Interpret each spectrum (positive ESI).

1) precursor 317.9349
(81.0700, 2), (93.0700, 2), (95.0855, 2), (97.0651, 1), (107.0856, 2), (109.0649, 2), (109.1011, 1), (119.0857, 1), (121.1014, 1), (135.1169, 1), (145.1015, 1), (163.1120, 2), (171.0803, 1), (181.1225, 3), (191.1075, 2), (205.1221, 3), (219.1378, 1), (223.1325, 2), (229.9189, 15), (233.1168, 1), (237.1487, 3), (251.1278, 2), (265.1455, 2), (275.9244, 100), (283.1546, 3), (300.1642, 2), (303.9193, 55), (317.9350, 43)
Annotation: No confident match or formula. RT = 430 s

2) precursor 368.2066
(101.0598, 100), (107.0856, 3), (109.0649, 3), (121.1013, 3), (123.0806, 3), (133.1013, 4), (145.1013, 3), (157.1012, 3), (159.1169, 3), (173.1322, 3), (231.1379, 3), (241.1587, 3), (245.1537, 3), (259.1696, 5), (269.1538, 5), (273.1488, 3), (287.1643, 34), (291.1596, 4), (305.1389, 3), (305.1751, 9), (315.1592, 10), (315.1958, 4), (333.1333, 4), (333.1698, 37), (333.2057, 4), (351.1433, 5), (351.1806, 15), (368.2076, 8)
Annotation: Ion C19H30NO6+, likely [M+NH4]+ of C19H26O6; structure open. (p = 0.97). RT = 432 s.
Peak assignments: 101.0598 C5H9O2+; 259.1696 C17H23O2+; 269.1538 C18H21O2+; 287.1643 C18H23O3+; 291.1596 C17H23O4+; 305.1751 C18H25O4+; 315.1592 C19H23O4+; 333.1698 C19H25O5+; 351.1806 C19H27O6+; 368.2076 C19H30NO6+ (precursor)

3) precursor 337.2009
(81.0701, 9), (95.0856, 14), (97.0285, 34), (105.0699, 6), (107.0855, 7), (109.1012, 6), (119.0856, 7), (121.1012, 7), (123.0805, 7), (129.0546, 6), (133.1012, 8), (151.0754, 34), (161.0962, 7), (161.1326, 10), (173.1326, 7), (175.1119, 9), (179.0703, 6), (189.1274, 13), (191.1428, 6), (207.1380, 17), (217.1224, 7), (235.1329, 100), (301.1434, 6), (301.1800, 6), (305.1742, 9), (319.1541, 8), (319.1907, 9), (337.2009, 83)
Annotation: Composition C19H29O5+; not identified further. (p = 1.00). RT = 433 s.
Peak assignments: 81.0701 C6H9+; 95.0856 C7H11+; 97.0285 C5H5O2+; 105.0699 C8H9+; 107.0855 C8H11+; 109.1012 C8H13+; 119.0856 C9H11+; 121.1012 C9H13+; 123.0805 C8H11O+; 129.0546 C6H9O3+; 133.1012 C10H13+; 151.0754 C9H11O2+; 161.0962 C11H13O+; 161.1326 C12H17+; 173.1326 C13H17+; 175.1119 C12H15O+; 179.0703 C10H11O3+; 189.1274 C13H17O+; 191.1428 C13H19O+; 207.1380 C13H19O2+; 217.1224 C14H17O2+; 235.1329 C14H19O3+; 301.1800 C19H25O3+; 305.1742 C18H25O4+; 319.1907 C19H27O4+; 337.2009 C19H29O5+ (precursor)

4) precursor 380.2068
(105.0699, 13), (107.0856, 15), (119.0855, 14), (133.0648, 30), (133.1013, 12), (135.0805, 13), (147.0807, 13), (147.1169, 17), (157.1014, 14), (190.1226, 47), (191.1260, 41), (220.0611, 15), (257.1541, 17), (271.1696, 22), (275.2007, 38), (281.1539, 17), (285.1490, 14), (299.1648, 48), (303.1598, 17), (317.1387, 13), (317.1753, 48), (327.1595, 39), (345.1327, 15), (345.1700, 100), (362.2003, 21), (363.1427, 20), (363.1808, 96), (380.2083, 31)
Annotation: Composition C20H30NO6+; not identified further. (p = 1.00). RT = 434 s.
Peak assignments: 105.0699 C8H9+; 107.0856 C8H11+; 119.0855 C9H11+; 133.0648 C9H9O+; 133.1013 C10H13+; 135.0805 C9H11O+; 147.0807 C10H11O+; 147.1169 C11H15+; 157.1014 C12H13+; 190.1226 C12H16NO+; 220.0611 C11H10NO4+; 257.1541 C17H21O2+; 271.1696 C18H23O2+; 275.2007 C18H27O2+; 281.1539 C19H21O2+; 285.1490 C18H21O3+; 299.1648 C19H23O3+; 303.1598 C18H23O4+; 317.1387 C18H21O5+; 317.1753 C19H25O4+; 327.1595 C20H23O4+; 345.1700 C20H25O5+; 363.1808 C20H27O6+; 380.2083 C20H30NO6+ (precursor)

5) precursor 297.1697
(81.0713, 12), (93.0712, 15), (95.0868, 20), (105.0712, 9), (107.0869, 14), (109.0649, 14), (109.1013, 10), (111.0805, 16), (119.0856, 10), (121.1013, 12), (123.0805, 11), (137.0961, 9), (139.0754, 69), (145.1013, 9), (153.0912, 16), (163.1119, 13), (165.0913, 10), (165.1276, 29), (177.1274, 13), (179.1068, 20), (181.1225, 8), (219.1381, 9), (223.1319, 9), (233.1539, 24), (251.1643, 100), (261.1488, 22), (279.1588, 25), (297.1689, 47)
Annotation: Composition C16H25O5+; not identified further. (p = 1.00). RT = 434 s.
Peak assignments: 109.0649 C7H9O+; 109.1013 C8H13+; 111.0805 C7H11O+; 119.0856 C9H11+; 121.1013 C9H13+; 123.0805 C8H11O+; 137.0961 C9H13O+; 139.0754 C8H11O2+; 145.1013 C11H13+; 153.0912 C9H13O2+; 163.1119 C11H15O+; 165.0913 C10H13O2+; 165.1276 C11H17O+; 177.1274 C12H17O+; 179.1068 C11H15O2+; 181.1225 C11H17O2+; 219.1381 C14H19O2+; 233.1539 C15H21O2+; 251.1643 C15H23O3+; 261.1488 C16H21O3+; 279.1588 C16H23O4+; 297.1689 C16H25O5+ (precursor)

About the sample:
Source given for the study: environmental samples
MS platform: Q Exactive
Study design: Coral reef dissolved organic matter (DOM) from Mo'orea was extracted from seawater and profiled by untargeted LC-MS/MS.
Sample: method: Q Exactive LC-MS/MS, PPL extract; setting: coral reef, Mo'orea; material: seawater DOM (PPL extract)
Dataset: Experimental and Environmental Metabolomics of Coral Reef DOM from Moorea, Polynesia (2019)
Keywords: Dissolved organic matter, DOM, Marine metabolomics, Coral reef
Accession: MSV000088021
